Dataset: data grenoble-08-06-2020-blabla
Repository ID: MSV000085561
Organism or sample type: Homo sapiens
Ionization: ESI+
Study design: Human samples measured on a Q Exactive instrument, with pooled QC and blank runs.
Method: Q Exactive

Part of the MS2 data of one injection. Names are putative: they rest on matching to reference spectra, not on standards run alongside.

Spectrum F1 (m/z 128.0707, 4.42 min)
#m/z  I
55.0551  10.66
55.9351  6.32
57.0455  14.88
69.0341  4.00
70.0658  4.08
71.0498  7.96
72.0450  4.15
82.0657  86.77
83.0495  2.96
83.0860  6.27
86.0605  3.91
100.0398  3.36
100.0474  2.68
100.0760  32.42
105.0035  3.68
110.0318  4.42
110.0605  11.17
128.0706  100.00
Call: The ion is C6H10NO2+. Likely class: Carboxylic acids and derivatives.
Annotated peaks: 55.0551 C4H7+ loss of C2H3NO2; 69.0341 C4H5O+ loss of C2H5NO; 70.0658 C4H8N+ loss of C2H2O2; 71.0498 C4H7O+ loss of C2H3NO; 72.0450 C3H6NO+ loss of C3H4O; 82.0657 C5H8N+ loss of CH2O2; 86.0605 C4H8NO+ loss of C2H2O; 100.0760 C5H10NO+ loss of CO; 110.0605 C6H8NO+ loss of H2O; 128.0706 precursor

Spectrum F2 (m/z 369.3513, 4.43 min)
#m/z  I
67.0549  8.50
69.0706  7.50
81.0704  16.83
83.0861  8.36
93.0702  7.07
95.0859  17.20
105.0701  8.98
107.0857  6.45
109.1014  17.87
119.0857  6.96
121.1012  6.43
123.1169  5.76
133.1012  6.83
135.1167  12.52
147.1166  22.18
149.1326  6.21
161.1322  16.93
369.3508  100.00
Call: The ion is C27H45+. Likely class: Steroids and steroid derivatives.
Annotated peaks: 67.0549 C5H7+; 69.0706 C5H9+; 81.0704 C6H9+; 83.0861 C6H11+; 93.0702 C7H9+; 95.0859 C7H11+; 105.0701 C8H9+; 107.0857 C8H11+; 109.1014 C8H13+; 119.0857 C9H11+; 121.1012 C9H13+; 123.1169 C9H15+; 133.1012 C10H13+; 135.1167 C10H15+; 147.1166 C11H15+; 149.1326 C11H17+; 161.1322 C12H17+; 369.3508 precursor

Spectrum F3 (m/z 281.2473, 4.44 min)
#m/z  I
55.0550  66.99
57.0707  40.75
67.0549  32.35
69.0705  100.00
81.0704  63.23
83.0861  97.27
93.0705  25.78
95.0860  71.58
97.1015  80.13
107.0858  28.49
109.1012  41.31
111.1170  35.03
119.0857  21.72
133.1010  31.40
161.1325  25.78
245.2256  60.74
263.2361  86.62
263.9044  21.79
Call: The ion is C18H33O2+. Likely class: Fatty Acyls.
Annotated peaks: 55.0550 C4H7+; 57.0707 C4H9+; 67.0549 C5H7+; 69.0705 C5H9+; 81.0704 C6H9+; 83.0861 C6H11+; 93.0705 C7H9+; 95.0860 C7H11+; 97.1015 C7H13+; 107.0858 C8H11+; 109.1012 C8H13+; 111.1170 C8H15+; 119.0857 C9H11+; 133.1010 C10H13+

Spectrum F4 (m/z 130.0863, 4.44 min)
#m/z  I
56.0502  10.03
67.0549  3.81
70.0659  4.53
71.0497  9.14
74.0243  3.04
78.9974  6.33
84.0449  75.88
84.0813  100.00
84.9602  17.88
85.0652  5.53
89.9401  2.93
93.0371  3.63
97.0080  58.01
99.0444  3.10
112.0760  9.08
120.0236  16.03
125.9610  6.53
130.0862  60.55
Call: The ion is C6H12NO2+.
Structure candidates for C6H11NO2 [M+H]+, most likely first: Pipecolic acid, O=C(O)C1CCCCN1 (0.28); 2-iminohexanoic acid, CCCCC(=N)C(=O)O (0.04); 2-imino-3-methylpentanoic acid, CCC(C)C(=N)C(=O)O (0.03); not listed (0.65)
Annotated peaks: 56.0502 C3H6N+ loss of C3H6O2; 70.0659 C4H8N+ loss of C2H4O2; 71.0497 C4H7O+ loss of C2H5NO; 84.0449 C4H6NO+ loss of C2H6O; 84.0813 C5H10N+ loss of CH2O2; 85.0652 C5H9O+ loss of CH3NO; 112.0760 C6H10NO+ loss of H2O; 130.0862 precursor

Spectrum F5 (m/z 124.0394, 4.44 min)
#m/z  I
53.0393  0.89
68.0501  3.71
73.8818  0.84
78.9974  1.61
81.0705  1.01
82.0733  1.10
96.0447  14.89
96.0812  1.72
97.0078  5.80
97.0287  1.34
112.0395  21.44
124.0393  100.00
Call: The ion is C6H6NO2+.
Structure candidates for C6H5NO2 [M+H]+, most likely first: 5-hydroxypyridine-2-carbaldehyde, O=Cc1ccc(O)cn1 (0.07); 3-hydroxypyridine-2-carbaldehyde, O=Cc1ncccc1O (0.04); 4-oxo-1H-pyridine-2-carbaldehyde, O=Cc1cc(=O)cc[nH]1 (0.04); [1,3]dioxolo[4,5-b]pyridine, c1cnc2c(c1)OCO2 (0.04); not listed (0.81)
Annotated peaks: 53.0393 C4H5+ loss of C2HNO2; 68.0501 C4H6N+ loss of C2O2; 96.0447 C5H6NO+ loss of CO; 97.0287 C5H5O2+ loss of HCN; 124.0393 precursor

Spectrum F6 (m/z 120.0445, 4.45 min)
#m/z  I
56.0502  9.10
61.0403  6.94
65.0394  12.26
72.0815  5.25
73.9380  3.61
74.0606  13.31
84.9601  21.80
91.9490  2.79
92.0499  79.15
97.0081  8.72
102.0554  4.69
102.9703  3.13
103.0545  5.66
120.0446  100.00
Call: The ion is C7H6NO+. May be an in-source fragment.
Annotated peaks: 65.0394 C5H5+ loss of C2HNO; 92.0499 C6H6N+ loss of CO; 120.0446 precursor

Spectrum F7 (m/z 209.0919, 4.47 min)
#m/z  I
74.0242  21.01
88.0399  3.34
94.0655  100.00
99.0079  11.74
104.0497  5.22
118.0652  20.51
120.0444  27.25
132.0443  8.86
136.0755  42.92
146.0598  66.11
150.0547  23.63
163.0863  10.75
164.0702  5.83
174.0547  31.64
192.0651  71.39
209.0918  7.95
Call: Kynurenine, C10H12N2O3, [M+H]+, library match (level 2). SMILES c1(N)ccccc1C(=O)CC(N)C(=O)O. Belongs to Organic oxygen compounds / Organooxygen compounds.
Annotated peaks: 74.0242 C2H4NO2+; 88.0399 C3H6NO2+; 94.0655 C6H8N+ from *c1ccccc1N; 99.0079 C4H3O3+; 104.0497 C7H6N+; 118.0652 C8H8N+ loss of C2H5NO3; 120.0444 C7H6NO+ from *C(=O)c1ccccc1N; 132.0443 C8H6NO+ loss of C2H7NO2; 136.0755 C8H10NO+ from *CC(=O)c1ccccc1N; 146.0598 C9H8NO+ loss of CH5NO2; 150.0547 C8H8NO2+ loss of C2H5NO; 163.0863 C9H11N2O+ loss of CH2O2; 164.0702 C9H10NO2+ loss of CH3NO; 174.0547 C10H8NO2+ loss of H2O + NH3; 192.0651 C10H10NO3+ loss of NH3; 209.0918 precursor

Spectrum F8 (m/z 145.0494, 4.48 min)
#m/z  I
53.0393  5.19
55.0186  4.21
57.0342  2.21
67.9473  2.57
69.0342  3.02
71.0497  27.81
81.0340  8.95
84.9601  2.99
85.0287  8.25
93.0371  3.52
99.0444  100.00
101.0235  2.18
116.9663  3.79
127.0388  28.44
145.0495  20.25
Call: The ion is C6H9O4+.
Annotated peaks: 53.0393 C4H5+ loss of C2H4O4; 55.0186 C3H3O+ loss of C3H6O3; 71.0497 C4H7O+ loss of C2H2O3; 81.0340 C5H5O+ loss of CH2O2 + H2O; 85.0287 C4H5O2+ loss of C2H4O2; 99.0444 C5H7O2+ loss of CH2O2; 127.0388 C6H7O3+ loss of H2O; 145.0495 precursor

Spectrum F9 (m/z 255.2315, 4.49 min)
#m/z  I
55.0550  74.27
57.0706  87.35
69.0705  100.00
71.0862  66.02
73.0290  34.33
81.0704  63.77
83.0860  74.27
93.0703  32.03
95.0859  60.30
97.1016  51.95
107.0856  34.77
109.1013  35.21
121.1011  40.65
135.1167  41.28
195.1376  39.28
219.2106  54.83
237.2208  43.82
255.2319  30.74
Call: The ion is C16H31O2+. Likely class: Fatty Acyls.
Annotated peaks: 55.0550 C4H7+; 57.0706 C4H9+; 69.0705 C5H9+; 71.0862 C5H11+; 73.0290 C3H5O2+; 81.0704 C6H9+; 83.0860 C6H11+; 93.0703 C7H9+; 95.0859 C7H11+; 97.1016 C7H13+; 107.0856 C8H11+; 109.1013 C8H13+; 121.1011 C9H13+; 135.1167 C10H15+; 219.2106 C16H27+ loss of 2 H2O; 237.2208 C16H29O+ loss of H2O; 255.2319 precursor

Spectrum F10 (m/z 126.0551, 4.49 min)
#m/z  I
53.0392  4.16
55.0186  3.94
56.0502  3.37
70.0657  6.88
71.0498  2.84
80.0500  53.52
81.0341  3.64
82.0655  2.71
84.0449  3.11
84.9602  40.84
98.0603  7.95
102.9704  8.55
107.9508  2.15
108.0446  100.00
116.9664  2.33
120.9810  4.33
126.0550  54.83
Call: Likely formula C6H7NO2 ([M+H]+, ion C6H8NO2+). Likely class: Phenols.
Structure candidates for C6H7NO2 [M+H]+, most likely first: 4-aminobenzene-1,3-diol, Nc1ccc(O)cc1O (0.09); 4-Aminocatechol, Nc1ccc(O)c(O)c1 (0.09); 3-aminobenzene-1,2-diol, Nc1cccc(O)c1O (0.07); 2-aminobenzene-1,3-diol, Nc1c(O)cccc1O (0.05); aminohydroquinone, Nc1cc(O)ccc1O (0.04); not listed (0.66)
Annotated peaks: 53.0392 C4H5+ loss of C2H3NO2; 70.0657 C4H8N+ loss of C2O2; 80.0500 C5H6N+ loss of CH2O2; 98.0603 C5H8NO+ loss of CO; 108.0446 C6H6NO+ loss of H2O; 126.0550 precursor

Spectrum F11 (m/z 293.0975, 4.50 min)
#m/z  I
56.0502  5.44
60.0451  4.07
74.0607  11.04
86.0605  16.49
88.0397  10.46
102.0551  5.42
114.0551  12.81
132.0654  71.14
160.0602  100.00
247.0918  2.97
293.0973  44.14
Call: EDTA, C10H16N2O8, [M+H]+, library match (level 2). SMILES C(=O)(O)CN(CCN(CC(=O)O)CC(=O)O)CC(=O)O. Class: Organic acids and derivatives > Carboxylic acids and derivatives.
Annotated peaks: 56.0502 C3H6N+; 60.0451 C2H6NO+; 74.0607 C3H8NO+; 86.0605 C4H8NO+; 88.0397 C3H6NO2+; 102.0551 C4H8NO2+; 114.0551 C5H8NO2+; 132.0654 C5H10NO3+; 160.0602 C6H10NO4+ from *CCN(CC(=O)O)CC(=O)O; 293.0973 precursor

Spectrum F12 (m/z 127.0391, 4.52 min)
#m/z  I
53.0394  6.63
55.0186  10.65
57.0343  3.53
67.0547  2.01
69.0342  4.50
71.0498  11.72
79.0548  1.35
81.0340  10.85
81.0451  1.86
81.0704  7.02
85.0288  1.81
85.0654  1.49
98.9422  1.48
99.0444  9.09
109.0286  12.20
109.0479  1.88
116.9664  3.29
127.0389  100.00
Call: The ion is C6H7O3+.
Annotated peaks: 53.0394 C4H5+ loss of C2H2O3; 55.0186 C3H3O+ loss of C3H4O2; 57.0343 C3H5O+ loss of C3H2O2; 69.0342 C4H5O+ loss of C2H2O2; 71.0498 C4H7O+ loss of C2O2; 81.0340 C5H5O+ loss of CH2O2; 85.0288 C4H5O2+ loss of C2H2O; 99.0444 C5H7O2+ loss of CO; 109.0286 C6H5O2+ loss of H2O; 127.0389 precursor

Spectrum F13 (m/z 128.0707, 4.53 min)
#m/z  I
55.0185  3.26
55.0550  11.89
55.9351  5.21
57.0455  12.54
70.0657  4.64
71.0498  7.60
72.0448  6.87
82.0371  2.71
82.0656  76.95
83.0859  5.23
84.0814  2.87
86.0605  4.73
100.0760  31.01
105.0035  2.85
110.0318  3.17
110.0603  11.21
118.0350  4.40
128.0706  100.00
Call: The ion is C6H10NO2+. Likely class: Carboxylic acids and derivatives.
Annotated peaks: 55.0185 C3H3O+ loss of C3H7NO; 55.0550 C4H7+ loss of C2H3NO2; 70.0657 C4H8N+ loss of C2H2O2; 71.0498 C4H7O+ loss of C2H3NO; 72.0448 C3H6NO+ loss of C3H4O; 82.0656 C5H8N+ loss of CH2O2; 86.0605 C4H8NO+ loss of C2H2O; 100.0760 C5H10NO+ loss of CO; 110.0603 C6H8NO+ loss of H2O; 128.0706 precursor

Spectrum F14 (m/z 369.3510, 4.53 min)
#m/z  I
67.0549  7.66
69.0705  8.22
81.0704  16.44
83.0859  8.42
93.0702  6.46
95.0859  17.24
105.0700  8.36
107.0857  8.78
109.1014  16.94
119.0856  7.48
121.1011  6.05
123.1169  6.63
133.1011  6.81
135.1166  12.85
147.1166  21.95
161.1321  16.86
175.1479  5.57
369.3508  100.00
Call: The ion is C27H45+. Likely class: Steroids and steroid derivatives.
Structure candidates, most likely first: Cholestan-3-One, CC(C)CCCC(C)C1CCC2C3CCC4CC(=O)CCC4(C)C3CCC12C as [M+H-H2O]+ (0.18); 5-beta-cholestan-3-beta,6-beta-diol, CC(C)CCCC(C)C1CCC2C3CC(O)C4CC(O)CCC4(C)C3CCC12C as [M+H-2H2O]+ (0.07); 5beta-cholestane-3alpha,7alpha-diol, CC(C)CCCC(C)C1CCC2C3C(O)CC4CC(O)CCC4(C)C3CCC12C as [M+H-2H2O]+ (0.06); 5alpha-Hydroxycholesterol, CC(C)CCCC(C)C1CCC2C3CCC4(O)CC(O)CCC4(C)C3CCC12C as [M+H-2H2O]+ (0.06); CC(C)CCCC(C)C1CCC2C3CCC4CC(O)CC(O)C4(C)C3CCC12C as [M+H-2H2O]+ (0.05); not listed (0.58)
Annotated peaks: 67.0549 C5H7+; 69.0705 C5H9+; 81.0704 C6H9+; 83.0859 C6H11+; 93.0702 C7H9+; 95.0859 C7H11+; 105.0700 C8H9+; 107.0857 C8H11+; 109.1014 C8H13+; 119.0856 C9H11+; 121.1011 C9H13+; 123.1169 C9H15+; 133.1011 C10H13+; 135.1166 C10H15+; 147.1166 C11H15+; 161.1321 C12H17+; 175.1479 C13H19+; 369.3508 precursor

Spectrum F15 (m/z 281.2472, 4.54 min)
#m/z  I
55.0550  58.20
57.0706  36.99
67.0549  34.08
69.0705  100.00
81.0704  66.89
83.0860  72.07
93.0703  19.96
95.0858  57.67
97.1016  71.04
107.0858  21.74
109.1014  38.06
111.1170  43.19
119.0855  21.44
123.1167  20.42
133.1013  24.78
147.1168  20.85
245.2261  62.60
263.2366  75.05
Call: The ion is C18H33O2+. Likely class: Fatty Acyls.
Annotated peaks: 55.0550 C4H7+; 57.0706 C4H9+; 67.0549 C5H7+; 69.0705 C5H9+; 81.0704 C6H9+; 83.0860 C6H11+; 93.0703 C7H9+; 95.0858 C7H11+; 97.1016 C7H13+; 107.0858 C8H11+; 109.1014 C8H13+; 111.1170 C8H15+; 119.0855 C9H11+; 123.1167 C9H15+; 133.1013 C10H13+; 147.1168 C11H15+; 245.2261 C18H29+ loss of 2 H2O; 263.2366 C18H31O+ loss of H2O

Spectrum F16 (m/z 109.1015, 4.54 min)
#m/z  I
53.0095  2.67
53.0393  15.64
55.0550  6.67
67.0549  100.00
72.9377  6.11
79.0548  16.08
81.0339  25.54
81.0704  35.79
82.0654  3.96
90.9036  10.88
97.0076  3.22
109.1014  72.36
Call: The ion is C8H13+.
Annotated peaks: 53.0393 C4H5+ loss of C4H8; 55.0550 C4H7+ loss of C4H6; 67.0549 C5H7+ loss of C3H6; 79.0548 C6H7+ loss of C2H6; 81.0704 C6H9+ loss of C2H4; 109.1014 precursor

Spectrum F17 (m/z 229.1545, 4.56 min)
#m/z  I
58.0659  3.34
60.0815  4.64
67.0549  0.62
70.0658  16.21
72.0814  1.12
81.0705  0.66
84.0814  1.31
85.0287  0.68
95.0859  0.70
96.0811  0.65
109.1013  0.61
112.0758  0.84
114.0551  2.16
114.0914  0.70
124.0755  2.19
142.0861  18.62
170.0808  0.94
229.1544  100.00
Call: The ion is C11H21N2O3+. Likely class: Carboxylic acids and derivatives.
Structure candidates for C11H20N2O3 [M]+, most likely first: Tmap, CC(C(=O)N1CCCC1C(=O)[O-])[N+](C)(C)C (0.30); not listed (0.70)
Annotated peaks: 58.0659 C3H8N+; 60.0815 C3H10N+; 70.0658 C4H8N+; 72.0814 C4H10N+; 84.0814 C5H10N+; 112.0758 C6H10NO+; 114.0551 C5H8NO2+; 124.0755 C7H10NO+; 142.0861 C7H12NO2+ loss of C4H9NO; 170.0808 C8H12NO3+ loss of C3H9N; 229.1544 precursor

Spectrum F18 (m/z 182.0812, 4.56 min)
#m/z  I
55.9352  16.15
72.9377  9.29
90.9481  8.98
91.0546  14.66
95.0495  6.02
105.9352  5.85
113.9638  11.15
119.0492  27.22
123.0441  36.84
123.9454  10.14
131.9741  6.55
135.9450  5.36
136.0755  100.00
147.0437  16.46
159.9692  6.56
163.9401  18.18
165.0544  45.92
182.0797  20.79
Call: Tyrosine, NC(Cc1ccc(O)cc1)C(=O)O; C9H11NO3, [M+H]+. No standard was run. Likely class: Carboxylic acids and derivatives.
Structure candidates for C9H11NO3 [M+H]+, most likely first: Tyrosine, NC(Cc1ccc(O)cc1)C(=O)O (0.95); not listed (0.05)
Annotated peaks: 91.0546 C7H7+ benzyl/tropylium; 95.0495 C6H7O+ from *c1ccc(O)cc1; 119.0492 C8H7O+ loss of CH5NO2; 123.0441 C7H7O2+ loss of C2H5NO; 136.0755 C8H10NO+ tyrosine immonium; 147.0437 C9H7O2+ loss of H2O + NH3; 165.0544 C9H9O3+ loss of NH3; 182.0797 precursor

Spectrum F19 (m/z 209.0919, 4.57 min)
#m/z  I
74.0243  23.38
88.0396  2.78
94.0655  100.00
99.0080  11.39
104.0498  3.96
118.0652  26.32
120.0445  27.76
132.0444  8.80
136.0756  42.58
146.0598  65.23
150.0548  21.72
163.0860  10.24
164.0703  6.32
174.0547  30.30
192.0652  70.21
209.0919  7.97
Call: Neutral formula C10H12N2O3 ([M+H]+); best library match Kynurenine, SMILES C(N)(CC(=O)c1ccccc1N)C(=O)O. Compound class: Organic oxygen compounds / Organooxygen compounds.
Annotated peaks: 74.0243 C2H4NO2+; 88.0396 C3H6NO2+; 94.0655 C6H8N+ from *c1ccccc1N; 99.0080 C4H3O3+; 104.0498 C7H6N+; 118.0652 C8H8N+ loss of C2H5NO3; 120.0445 C7H6NO+ from *C(=O)c1ccccc1N; 132.0444 C8H6NO+ loss of C2H7NO2; 136.0756 C8H10NO+ from *CC(=O)c1ccccc1N; 146.0598 C9H8NO+ loss of CH5NO2; 150.0548 C8H8NO2+ loss of C2H5NO; 163.0860 C9H11N2O+ loss of CH2O2; 164.0703 C9H10NO2+ loss of CH3NO; 174.0547 C10H8NO2+ loss of H2O + NH3; 192.0652 C10H10NO3+ loss of NH3; 209.0919 precursor

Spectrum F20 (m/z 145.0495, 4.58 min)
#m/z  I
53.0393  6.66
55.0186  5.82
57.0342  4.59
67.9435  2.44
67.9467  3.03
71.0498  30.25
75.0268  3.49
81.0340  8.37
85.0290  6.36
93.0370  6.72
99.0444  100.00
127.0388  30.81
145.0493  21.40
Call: The ion is C6H9O4+.
Annotated peaks: 53.0393 C4H5+ loss of C2H4O4; 55.0186 C3H3O+ loss of C3H6O3; 57.0342 C3H5O+ loss of C3H4O3; 71.0498 C4H7O+ loss of C2H2O3; 81.0340 C5H5O+ loss of CH2O2 + H2O; 85.0290 C4H5O2+ loss of C2H4O2; 99.0444 C5H7O2+ loss of CH2O2; 127.0388 C6H7O3+ loss of H2O; 145.0493 precursor

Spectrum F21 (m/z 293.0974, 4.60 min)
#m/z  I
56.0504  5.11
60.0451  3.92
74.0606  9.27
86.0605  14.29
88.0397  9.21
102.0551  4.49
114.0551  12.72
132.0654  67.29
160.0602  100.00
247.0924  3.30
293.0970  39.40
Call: [M+H]+ of EDTA (C10H16N2O8); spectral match. O=C(O)CN(CCN(CC(=O)O)CC(=O)O)CC(=O)O. Class: Organic acids and derivatives > Carboxylic acids and derivatives.
Annotated peaks: 56.0504 C3H6N+; 60.0451 C2H6NO+; 74.0606 C3H8NO+; 86.0605 C4H8NO+; 88.0397 C3H6NO2+; 102.0551 C4H8NO2+; 114.0551 C5H8NO2+; 132.0654 C5H10NO3+; 160.0602 C6H10NO4+ from *CCN(CC(=O)O)CC(=O)O; 247.0924 C9H15N2O6+ loss of CH2O2; 293.0970 precursor

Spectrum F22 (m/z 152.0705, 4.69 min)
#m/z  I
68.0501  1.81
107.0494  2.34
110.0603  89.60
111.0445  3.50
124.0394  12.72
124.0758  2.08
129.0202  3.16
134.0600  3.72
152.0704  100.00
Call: The ion is C8H10NO2+.
Annotated peaks: 110.0603 C6H8NO+ loss of C2H2O; 124.0394 C6H6NO2+ loss of C2H4; 134.0600 C8H8NO+ loss of H2O; 152.0704 precursor

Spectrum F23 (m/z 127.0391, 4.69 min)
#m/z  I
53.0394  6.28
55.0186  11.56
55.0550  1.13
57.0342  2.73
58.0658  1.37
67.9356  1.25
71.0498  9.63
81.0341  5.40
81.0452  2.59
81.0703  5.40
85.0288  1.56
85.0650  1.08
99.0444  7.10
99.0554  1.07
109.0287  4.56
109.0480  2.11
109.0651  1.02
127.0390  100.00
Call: The ion is C6H7O3+.
Annotated peaks: 53.0394 C4H5+ loss of C2H2O3; 55.0186 C3H3O+ loss of C3H4O2; 55.0550 C4H7+ loss of C2O3; 57.0342 C3H5O+ loss of C3H2O2; 71.0498 C4H7O+ loss of C2O2; 81.0341 C5H5O+ loss of CH2O2; 85.0288 C4H5O2+ loss of C2H2O; 99.0444 C5H7O2+ loss of CO; 109.0287 C6H5O2+ loss of H2O; 127.0390 precursor

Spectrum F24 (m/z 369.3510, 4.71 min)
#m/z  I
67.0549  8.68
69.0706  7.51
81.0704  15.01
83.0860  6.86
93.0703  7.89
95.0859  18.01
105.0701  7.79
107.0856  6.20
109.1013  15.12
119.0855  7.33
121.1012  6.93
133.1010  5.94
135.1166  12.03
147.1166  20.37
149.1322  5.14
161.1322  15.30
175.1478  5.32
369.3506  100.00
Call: The ion is C27H45+. Likely class: Steroids and steroid derivatives.
Structure candidates, most likely first: Cholestan-3-One, CC(C)CCCC(C)C1CCC2C3CCC4CC(=O)CCC4(C)C3CCC12C as [M+H-H2O]+ (0.18); 5-beta-cholestan-3-beta,6-beta-diol, CC(C)CCCC(C)C1CCC2C3CC(O)C4CC(O)CCC4(C)C3CCC12C as [M+H-2H2O]+ (0.07); 5beta-cholestane-3alpha,7alpha-diol, CC(C)CCCC(C)C1CCC2C3C(O)CC4CC(O)CCC4(C)C3CCC12C as [M+H-2H2O]+ (0.06); 5alpha-Hydroxycholesterol, CC(C)CCCC(C)C1CCC2C3CCC4(O)CC(O)CCC4(C)C3CCC12C as [M+H-2H2O]+ (0.06); CC(C)CCCC(C)C1CCC2C3CCC4CC(O)CC(O)C4(C)C3CCC12C as [M+H-2H2O]+ (0.05); not listed (0.58)
Annotated peaks: 67.0549 C5H7+; 69.0706 C5H9+; 81.0704 C6H9+; 83.0860 C6H11+; 93.0703 C7H9+; 95.0859 C7H11+; 105.0701 C8H9+; 107.0856 C8H11+; 109.1013 C8H13+; 119.0855 C9H11+; 121.1012 C9H13+; 133.1010 C10H13+; 135.1166 C10H15+; 147.1166 C11H15+; 149.1322 C11H17+; 161.1322 C12H17+; 175.1478 C13H19+; 369.3506 precursor

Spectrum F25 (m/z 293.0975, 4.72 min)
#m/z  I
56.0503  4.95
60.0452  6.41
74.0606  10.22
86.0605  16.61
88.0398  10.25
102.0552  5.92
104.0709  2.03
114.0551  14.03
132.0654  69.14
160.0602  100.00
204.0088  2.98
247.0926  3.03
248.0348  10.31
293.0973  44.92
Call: EDTA, C10H16N2O8, [M+H]+, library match (level 2). SMILES O=C(O)CN(CCN(CC(=O)O)CC(=O)O)CC(=O)O. (Carboxylic acids and derivatives).
Annotated peaks: 56.0503 C3H6N+; 60.0452 C2H6NO+; 74.0606 C3H8NO+; 86.0605 C4H8NO+; 88.0398 C3H6NO2+; 102.0552 C4H8NO2+; 104.0709 C4H10NO2+; 114.0551 C5H8NO2+; 132.0654 C5H10NO3+; 160.0602 C6H10NO4+ from *CCN(CC(=O)O)CC(=O)O; 247.0926 C9H15N2O6+ loss of CH2O2; 293.0973 precursor

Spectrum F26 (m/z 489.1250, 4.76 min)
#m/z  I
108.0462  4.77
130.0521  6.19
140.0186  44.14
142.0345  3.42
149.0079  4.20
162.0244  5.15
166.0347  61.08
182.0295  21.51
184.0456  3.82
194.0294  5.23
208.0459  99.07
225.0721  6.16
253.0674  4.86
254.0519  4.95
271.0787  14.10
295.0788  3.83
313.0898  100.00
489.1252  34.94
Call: Unknown.

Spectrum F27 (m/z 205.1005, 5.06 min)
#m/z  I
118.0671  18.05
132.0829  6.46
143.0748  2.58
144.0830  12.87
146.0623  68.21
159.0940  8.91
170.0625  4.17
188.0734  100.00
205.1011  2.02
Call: Not annotated.

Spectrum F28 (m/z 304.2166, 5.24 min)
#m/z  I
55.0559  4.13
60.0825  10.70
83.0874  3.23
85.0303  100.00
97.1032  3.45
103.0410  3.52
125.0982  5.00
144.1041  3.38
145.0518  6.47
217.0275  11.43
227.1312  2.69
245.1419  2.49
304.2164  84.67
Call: Unknown.

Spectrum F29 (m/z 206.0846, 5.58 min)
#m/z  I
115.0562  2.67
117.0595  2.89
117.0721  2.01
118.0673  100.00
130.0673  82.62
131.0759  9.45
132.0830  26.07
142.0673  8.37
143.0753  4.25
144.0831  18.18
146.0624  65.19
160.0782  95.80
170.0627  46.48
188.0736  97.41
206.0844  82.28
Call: No annotation.
